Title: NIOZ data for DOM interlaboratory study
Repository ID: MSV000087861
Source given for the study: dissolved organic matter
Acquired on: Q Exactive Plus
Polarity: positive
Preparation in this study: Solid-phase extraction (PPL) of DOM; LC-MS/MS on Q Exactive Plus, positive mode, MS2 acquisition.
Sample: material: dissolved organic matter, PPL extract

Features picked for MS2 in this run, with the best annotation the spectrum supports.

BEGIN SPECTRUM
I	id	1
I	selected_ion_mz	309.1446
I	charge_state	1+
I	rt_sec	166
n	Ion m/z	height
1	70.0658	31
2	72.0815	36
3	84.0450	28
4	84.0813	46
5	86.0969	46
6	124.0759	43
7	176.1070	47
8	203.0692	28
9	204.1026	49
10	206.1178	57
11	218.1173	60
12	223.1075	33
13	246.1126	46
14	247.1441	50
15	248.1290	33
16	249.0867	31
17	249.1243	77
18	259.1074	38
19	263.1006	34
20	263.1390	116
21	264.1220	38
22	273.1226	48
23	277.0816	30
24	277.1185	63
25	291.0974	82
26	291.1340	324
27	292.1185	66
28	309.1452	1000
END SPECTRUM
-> Composition C15H21N2O5+; not identified further.
Annotated peaks: m/z 70.0658 C4H8N+; m/z 72.0815 C4H10N+; m/z 84.0450 C4H6NO+; m/z 84.0813 C5H10N+; m/z 86.0969 C5H12N+; m/z 124.0759 C7H10NO+; m/z 176.1070 C11H14NO+; m/z 204.1026 C12H14NO2+; m/z 206.1178 C12H16NO2+; m/z 218.1173 C13H16NO2+ (C2H5NO3 lost); m/z 223.1075 C11H15N2O3+ (C4H6O2 lost); m/z 246.1126 C14H16NO3+ (CH5NO2 lost); m/z 247.1441 C14H19N2O2+ (CH2O3 lost); m/z 248.1290 C14H18NO3+ (CH3NO2 lost); m/z 249.1243 C13H17N2O3+ (C2H4O2 lost); m/z 263.1390 C14H19N2O3+ (CH2O2 lost); m/z 277.1185 C14H17N2O4+ (CH4O lost); m/z 291.1340 C15H19N2O4+ (H2O lost); m/z 292.1185 C15H18NO5+ (NH3 lost); m/z 309.1452 C15H21N2O5+ (precursor)

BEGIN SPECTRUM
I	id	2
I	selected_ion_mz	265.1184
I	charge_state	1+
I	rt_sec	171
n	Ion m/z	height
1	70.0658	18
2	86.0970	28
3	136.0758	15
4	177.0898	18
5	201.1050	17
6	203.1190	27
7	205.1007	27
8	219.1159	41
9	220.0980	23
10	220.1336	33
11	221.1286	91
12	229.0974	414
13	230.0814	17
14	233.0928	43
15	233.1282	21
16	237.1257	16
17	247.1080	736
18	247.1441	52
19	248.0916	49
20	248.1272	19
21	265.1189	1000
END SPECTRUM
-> Composition C13H17N2O4+; not identified further.
Annotated peaks: m/z 221.1286 C12H17N2O2+ (CO2 lost); m/z 229.0974 C13H13N2O2+ (2 H2O lost); m/z 233.0928 C12H13N2O3+ (CH4O lost); m/z 247.1080 C13H15N2O3+ (H2O lost); m/z 248.0916 C13H14NO4+ (NH3 lost); m/z 265.1189 C13H17N2O4+ (precursor)

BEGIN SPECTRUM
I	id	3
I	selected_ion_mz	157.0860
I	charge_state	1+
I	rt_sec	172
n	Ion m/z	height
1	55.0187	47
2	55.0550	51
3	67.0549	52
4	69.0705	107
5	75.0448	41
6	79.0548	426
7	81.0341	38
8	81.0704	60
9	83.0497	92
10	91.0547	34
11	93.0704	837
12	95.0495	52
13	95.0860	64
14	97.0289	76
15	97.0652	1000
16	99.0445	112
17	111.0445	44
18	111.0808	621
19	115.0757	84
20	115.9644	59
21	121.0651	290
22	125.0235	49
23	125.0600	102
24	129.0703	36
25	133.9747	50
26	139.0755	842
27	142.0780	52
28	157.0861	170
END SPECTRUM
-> Composition C8H13O3+; not identified further.
Annotated peaks: m/z 55.0187 C3H3O+; m/z 55.0550 C4H7+; m/z 67.0549 C5H7+ (C3H6O3 lost); m/z 69.0705 C5H9+ (C3H4O3 lost); m/z 75.0448 C3H7O2+ (C5H6O lost); m/z 79.0548 C6H7+ (C2H6O3 lost); m/z 81.0704 C6H9+ (C2H4O3 lost); m/z 83.0497 C5H7O+ (C3H6O2 lost); m/z 93.0704 C7H9+ (CH2O2 + H2O lost); m/z 95.0495 C6H7O+ (C2H6O2 lost); m/z 95.0860 C7H11+ (CH2O3 lost); m/z 97.0289 C5H5O2+ (C3H8O lost); m/z 97.0652 C6H9O+ (C2H4O2 lost); m/z 99.0445 C5H7O2+ (C3H6O lost); m/z 111.0445 C6H7O2+ (C2H6O lost); m/z 111.0808 C7H11O+ (CH2O2 lost); m/z 115.0757 C6H11O2+ (C2H2O lost); m/z 121.0651 C8H9O+ (2 H2O lost); m/z 125.0600 C7H9O2+ (CH4O lost); m/z 139.0755 C8H11O2+ (H2O lost); m/z 157.0861 C8H13O3+ (precursor)

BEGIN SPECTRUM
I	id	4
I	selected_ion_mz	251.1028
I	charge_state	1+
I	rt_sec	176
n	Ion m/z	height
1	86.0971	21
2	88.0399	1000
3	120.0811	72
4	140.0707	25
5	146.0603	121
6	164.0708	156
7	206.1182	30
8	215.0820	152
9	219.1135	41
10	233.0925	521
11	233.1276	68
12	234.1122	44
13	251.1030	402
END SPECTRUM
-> Composition C12H15N2O4+; not identified further.
Annotated peaks: m/z 88.0399 C3H6NO2+; m/z 120.0811 C8H10N+; m/z 146.0603 C9H8NO+; m/z 164.0708 C9H10NO2+ (C3H5NO2 lost); m/z 215.0820 C12H11N2O2+ (2 H2O lost); m/z 233.0925 C12H13N2O3+ (H2O lost); m/z 251.1030 C12H15N2O4+ (precursor)

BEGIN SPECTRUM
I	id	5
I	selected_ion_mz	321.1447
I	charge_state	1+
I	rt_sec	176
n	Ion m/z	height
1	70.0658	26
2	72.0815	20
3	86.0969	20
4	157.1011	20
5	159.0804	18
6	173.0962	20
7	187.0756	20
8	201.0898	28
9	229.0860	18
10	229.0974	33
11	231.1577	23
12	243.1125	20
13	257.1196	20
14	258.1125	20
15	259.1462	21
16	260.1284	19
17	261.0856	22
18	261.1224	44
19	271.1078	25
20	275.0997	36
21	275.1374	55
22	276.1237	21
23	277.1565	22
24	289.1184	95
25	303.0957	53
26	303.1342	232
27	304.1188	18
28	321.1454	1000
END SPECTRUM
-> Composition C16H21N2O5+; not identified further.
Annotated peaks: m/z 70.0658 C4H8N+; m/z 72.0815 C4H10N+; m/z 86.0969 C5H12N+; m/z 157.1011 C12H13+; m/z 159.0804 C11H11O+; m/z 173.0962 C12H13O+; m/z 187.0756 C12H11O2+; m/z 229.0860 C14H13O3+ (C2H8N2O2 lost); m/z 229.0974 C13H13N2O2+ (C3H8O3 lost); m/z 258.1125 C15H16NO3+ (CH5NO2 lost); m/z 260.1284 C15H18NO3+ (CH3NO2 lost); m/z 271.1078 C15H15N2O3+ (CH6O2 lost); m/z 276.1237 C15H18NO4+ (CH3NO lost); m/z 277.1565 C15H21N2O3+ (CO2 lost); m/z 289.1184 C15H17N2O4+ (CH4O lost); m/z 303.1342 C16H19N2O4+ (H2O lost); m/z 304.1188 C16H18NO5+ (NH3 lost); m/z 321.1454 C16H21N2O5+ (precursor)

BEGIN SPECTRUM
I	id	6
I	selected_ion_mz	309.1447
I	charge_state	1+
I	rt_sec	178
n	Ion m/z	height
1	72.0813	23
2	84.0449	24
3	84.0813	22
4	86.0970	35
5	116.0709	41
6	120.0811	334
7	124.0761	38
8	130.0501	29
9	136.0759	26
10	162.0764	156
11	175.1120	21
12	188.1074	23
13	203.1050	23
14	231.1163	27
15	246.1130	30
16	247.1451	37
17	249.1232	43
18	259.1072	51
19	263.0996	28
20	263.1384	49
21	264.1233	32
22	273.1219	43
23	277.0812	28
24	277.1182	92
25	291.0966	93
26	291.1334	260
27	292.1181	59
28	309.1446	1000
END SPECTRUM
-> Ion C15H21N2O5+, likely [M+H]+ of C15H20N2O5; structure open.
Annotated peaks: m/z 72.0813 C4H10N+; m/z 84.0449 C4H6NO+; m/z 84.0813 C5H10N+; m/z 86.0970 C5H12N+; m/z 116.0709 C5H10NO2+; m/z 120.0811 C8H10N+; m/z 124.0761 C7H10NO+; m/z 130.0501 C5H8NO3+; m/z 136.0759 C8H10NO+; m/z 162.0764 C6H12NO4+; m/z 175.1120 C12H15O+; m/z 188.1074 C12H14NO+; m/z 246.1130 C14H16NO3+ (CH5NO2 lost); m/z 247.1451 C14H19N2O2+ (CH2O3 lost); m/z 249.1232 C13H17N2O3+ (C2H4O2 lost); m/z 264.1233 C14H18NO4+ (CH3NO lost); m/z 277.1182 C14H17N2O4+ (CH4O lost); m/z 292.1181 C15H18NO5+ (NH3 lost); m/z 309.1446 C15H21N2O5+ (precursor)

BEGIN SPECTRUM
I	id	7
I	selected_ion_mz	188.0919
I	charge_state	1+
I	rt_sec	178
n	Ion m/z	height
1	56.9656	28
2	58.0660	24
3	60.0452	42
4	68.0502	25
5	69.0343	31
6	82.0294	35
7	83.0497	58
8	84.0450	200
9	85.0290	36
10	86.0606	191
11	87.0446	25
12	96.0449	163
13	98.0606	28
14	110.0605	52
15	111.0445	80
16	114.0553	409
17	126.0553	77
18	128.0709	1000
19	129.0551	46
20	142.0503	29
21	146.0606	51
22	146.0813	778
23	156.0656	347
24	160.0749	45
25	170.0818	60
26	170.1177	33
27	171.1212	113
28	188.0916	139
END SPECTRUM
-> Composition C8H14NO4+; not identified further.
Annotated peaks: m/z 60.0452 C2H6NO+; m/z 83.0497 C5H7O+; m/z 84.0450 C4H6NO+; m/z 86.0606 C4H8NO+; m/z 96.0449 C5H6NO+ (C3H8O3 lost); m/z 110.0605 C6H8NO+ (C2H6O3 lost); m/z 111.0445 C6H7O2+ (C2H7NO2 lost); m/z 114.0553 C5H8NO2+ (C3H6O2 lost); m/z 126.0553 C6H8NO2+ (C2H6O2 lost); m/z 128.0709 C6H10NO2+ (C2H4O2 lost); m/z 129.0551 C6H9O3+ (C2H5NO lost); m/z 146.0813 C6H12NO3+ (C2H2O lost); m/z 156.0656 C7H10NO3+ (CH4O lost); m/z 170.0818 C8H12NO3+ (H2O lost); m/z 188.0916 C8H14NO4+ (precursor)

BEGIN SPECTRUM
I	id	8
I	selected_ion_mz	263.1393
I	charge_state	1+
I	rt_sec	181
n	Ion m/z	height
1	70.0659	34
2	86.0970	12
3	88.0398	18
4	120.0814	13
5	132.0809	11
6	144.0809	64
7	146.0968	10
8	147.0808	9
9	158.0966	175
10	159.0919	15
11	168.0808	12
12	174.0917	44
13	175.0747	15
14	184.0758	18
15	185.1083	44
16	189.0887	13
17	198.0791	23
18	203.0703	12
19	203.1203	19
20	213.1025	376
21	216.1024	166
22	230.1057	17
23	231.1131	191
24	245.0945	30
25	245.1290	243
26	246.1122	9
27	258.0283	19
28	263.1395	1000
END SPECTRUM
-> Composition C14H19N2O3+; not identified further.
Annotated peaks: m/z 70.0659 C4H8N+; m/z 88.0398 C3H6NO2+; m/z 144.0809 C10H10N+; m/z 158.0966 C11H12N+; m/z 159.0919 C10H11N2+; m/z 174.0917 C11H12NO+ (C3H7NO2 lost); m/z 184.0758 C12H10NO+ (C2H9NO2 lost); m/z 185.1083 C12H13N2+ (C2H6O3 lost); m/z 213.1025 C13H13N2O+ (CH6O2 lost); m/z 216.1024 C13H14NO2+ (CH5NO lost); m/z 231.1131 C13H15N2O2+ (CH4O lost); m/z 245.1290 C14H17N2O2+ (H2O lost); m/z 263.1395 C14H19N2O3+ (precursor)

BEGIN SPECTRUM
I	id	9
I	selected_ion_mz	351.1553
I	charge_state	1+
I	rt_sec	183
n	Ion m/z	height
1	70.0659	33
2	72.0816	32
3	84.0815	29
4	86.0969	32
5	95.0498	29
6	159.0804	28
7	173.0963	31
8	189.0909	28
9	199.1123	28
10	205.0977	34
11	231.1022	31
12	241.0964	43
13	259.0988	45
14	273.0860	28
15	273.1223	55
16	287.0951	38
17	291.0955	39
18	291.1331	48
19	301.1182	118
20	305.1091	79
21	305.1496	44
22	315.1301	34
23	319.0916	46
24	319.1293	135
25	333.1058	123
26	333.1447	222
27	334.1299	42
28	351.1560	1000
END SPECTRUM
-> Composition C17H23N2O6+; not identified further.
Annotated peaks: m/z 70.0659 C4H8N+; m/z 72.0816 C4H10N+; m/z 84.0815 C5H10N+; m/z 86.0969 C5H12N+; m/z 95.0498 C6H7O+; m/z 159.0804 C11H11O+; m/z 173.0963 C12H13O+; m/z 189.0909 C12H13O2+; m/z 199.1123 C14H15O+; m/z 205.0977 C11H13N2O2+; m/z 231.1022 C14H15O3+; m/z 273.1223 C12H19NO6+•; m/z 305.1496 C16H21N2O4+ (CH2O2 lost); m/z 319.1293 C16H19N2O5+ (CH4O lost); m/z 333.1447 C17H21N2O5+ (H2O lost); m/z 334.1299 C17H20NO6+ (NH3 lost); m/z 351.1560 C17H23N2O6+ (precursor)

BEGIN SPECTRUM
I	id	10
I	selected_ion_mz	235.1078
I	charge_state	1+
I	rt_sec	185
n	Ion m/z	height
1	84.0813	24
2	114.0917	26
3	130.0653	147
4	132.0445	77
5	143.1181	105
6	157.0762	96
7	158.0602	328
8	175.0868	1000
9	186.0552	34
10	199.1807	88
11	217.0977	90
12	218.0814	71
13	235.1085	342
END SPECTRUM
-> Ion C12H15N2O3+, likely [M+H]+ of C12H14N2O3; structure open.
Annotated peaks: m/z 130.0653 C9H8N+; m/z 132.0445 C8H6NO+; m/z 157.0762 C10H9N2+ (C2H6O3 lost); m/z 158.0602 C10H8NO+ (C2H7NO2 lost); m/z 175.0868 C10H11N2O+ (C2H4O2 lost); m/z 217.0977 C12H13N2O2+ (H2O lost); m/z 218.0814 C12H12NO3+ (NH3 lost); m/z 235.1085 C12H15N2O3+ (precursor)
Candidates for C12H14N2O3 [M+H]+, with the chance of each: COC(=O)C(N)CC1C(=O)Nc2ccccc21 (in silico) 0.15; COC(=O)CC1c2ccccc2NC(=O)C1N 0.05; COC(=O)C1CC2c3ccccc3NOC2N1 0.05; COC(=O)C1CC2(O)c3ccccc3NC2N1 0.05; not listed 0.70

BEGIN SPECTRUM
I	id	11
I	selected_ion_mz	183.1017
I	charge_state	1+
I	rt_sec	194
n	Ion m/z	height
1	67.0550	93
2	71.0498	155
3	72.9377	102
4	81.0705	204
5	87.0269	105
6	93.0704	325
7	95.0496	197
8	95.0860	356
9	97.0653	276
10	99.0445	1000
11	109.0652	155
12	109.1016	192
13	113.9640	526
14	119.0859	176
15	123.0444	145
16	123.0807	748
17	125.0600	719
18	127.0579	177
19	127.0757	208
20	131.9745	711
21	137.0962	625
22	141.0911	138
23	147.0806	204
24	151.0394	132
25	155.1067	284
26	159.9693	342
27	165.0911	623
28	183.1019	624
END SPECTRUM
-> Ion C10H15O3+, likely [M+H]+ of C10H14O3; structure open.
Annotated peaks: m/z 67.0550 C5H7+; m/z 71.0498 C4H7O+; m/z 81.0705 C6H9+; m/z 93.0704 C7H9+ (C3H6O3 lost); m/z 95.0496 C6H7O+ (C4H8O2 lost); m/z 95.0860 C7H11+ (C3H4O3 lost); m/z 97.0653 C6H9O+ (C4H6O2 lost); m/z 99.0445 C5H7O2+ (C5H8O lost); m/z 109.0652 C7H9O+ (C3H6O2 lost); m/z 109.1016 C8H13+ (C2H2O3 lost); m/z 119.0859 C9H11+ (CH2O2 + H2O lost); m/z 123.0444 C7H7O2+ (C3H8O lost); m/z 123.0807 C8H11O+ (C2H4O2 lost); m/z 125.0600 C7H9O2+ (C3H6O lost); m/z 127.0757 C7H11O2+ (C3H4O lost); m/z 137.0962 C9H13O+ (CH2O2 lost); m/z 141.0911 C8H13O2+ (C2H2O lost); m/z 147.0806 C10H11O+ (2 H2O lost); m/z 155.1067 C9H15O2+ (CO lost); m/z 165.0911 C10H13O2+ (H2O lost); m/z 183.1019 C10H15O3+ (precursor)

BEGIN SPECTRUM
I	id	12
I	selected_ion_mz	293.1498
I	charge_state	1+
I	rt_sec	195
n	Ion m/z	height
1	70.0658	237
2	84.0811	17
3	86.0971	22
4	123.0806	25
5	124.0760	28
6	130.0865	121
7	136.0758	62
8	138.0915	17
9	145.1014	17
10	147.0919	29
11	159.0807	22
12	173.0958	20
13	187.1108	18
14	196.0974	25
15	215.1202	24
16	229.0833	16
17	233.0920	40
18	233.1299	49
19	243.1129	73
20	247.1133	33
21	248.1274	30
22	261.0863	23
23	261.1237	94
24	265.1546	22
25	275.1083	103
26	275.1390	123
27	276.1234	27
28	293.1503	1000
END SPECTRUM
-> Ion C15H21N2O4+, likely [M+H]+ of C15H20N2O4; structure open.
Annotated peaks: m/z 70.0658 C4H8N+; m/z 84.0811 C5H10N+; m/z 86.0971 C5H12N+; m/z 123.0806 C8H11O+; m/z 124.0760 C7H10NO+; m/z 130.0865 C6H12NO2+; m/z 136.0758 C8H10NO+; m/z 138.0915 C8H12NO+; m/z 145.1014 C11H13+; m/z 147.0919 C9H11N2+; m/z 159.0807 C11H11O+; m/z 173.0958 C12H13O+; m/z 196.0974 C10H14NO3+ (C5H7NO lost); m/z 233.0920 C12H13N2O3+ (C3H8O lost); m/z 233.1299 C13H17N2O2+ (C2H4O2 lost); m/z 243.1129 C14H15N2O2+ (CH6O2 lost); m/z 261.1237 C14H17N2O3+ (CH4O lost); m/z 265.1546 C14H21N2O3+ (CO lost); m/z 275.1390 C15H19N2O3+ (H2O lost); m/z 276.1234 C15H18NO4+ (NH3 lost); m/z 293.1503 C15H21N2O4+ (precursor)
